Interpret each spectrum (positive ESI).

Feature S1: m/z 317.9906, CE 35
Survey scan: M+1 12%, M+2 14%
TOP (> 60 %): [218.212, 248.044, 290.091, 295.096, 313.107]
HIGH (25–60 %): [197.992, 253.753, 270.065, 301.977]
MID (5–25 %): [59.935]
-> Unknown. Retention 14.8 min.

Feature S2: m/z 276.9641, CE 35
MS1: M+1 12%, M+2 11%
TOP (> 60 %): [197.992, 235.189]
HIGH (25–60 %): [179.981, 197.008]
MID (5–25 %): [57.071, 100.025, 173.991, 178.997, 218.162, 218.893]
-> No annotation. Retention 14.8 min.

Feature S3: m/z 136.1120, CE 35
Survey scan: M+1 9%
TOP (> 60 %): [136.112 [precursor]]
LOW (≤ 5 %): [67.055 [C5H7+], 121.089 [C8H11N+•]]
-> Ion formula C9H14N+; adduct and structure open. Confidence 1.00. Retention 14.8 min.

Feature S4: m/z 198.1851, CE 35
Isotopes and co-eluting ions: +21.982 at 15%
TOP (> 60 %): [198.185 [precursor]]
LOW (≤ 5 %): [51.915, 57.071 [C4H9+], 59.887, 69.071 [C5H9+], 74.932, 83.086 [C6H11+], 97.101 [C7H13+]]
-> Ion formula C12H24NO+; adduct and structure open. Confidence 1.00. Retention 14.8 min.

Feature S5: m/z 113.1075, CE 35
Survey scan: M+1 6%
TOP (> 60 %): [70.066 [C4H8N+], 96.081 [C6H10N+]]
HIGH (25–60 %): [113.108 [precursor]]
MID (5–25 %): [58.066 [C3H8N+], 72.081 [C4H10N+]]
LOW (≤ 5 %): [56.050 [C3H6N+], 79.055, 81.058]
-> Ion C6H13N2+, likely [M+H]+ of C6H12N2; structure open. Confidence 0.96. Retention 14.8 min.

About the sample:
MS platform: Q Exactive
Study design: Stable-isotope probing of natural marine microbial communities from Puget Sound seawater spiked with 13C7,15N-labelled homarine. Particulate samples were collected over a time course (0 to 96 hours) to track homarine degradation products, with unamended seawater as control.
Sample metadata: treatment: 13C7,15N-labelled homarine; dose: 90 nM; method: HILIC positive mode DDA; time: 6 hours; material: marine particulate matter on filter; setting: Puget Sound seawater, 8 m depth, summer; latitude and longitude as deposited: 48.15 N, 123.01 W
Data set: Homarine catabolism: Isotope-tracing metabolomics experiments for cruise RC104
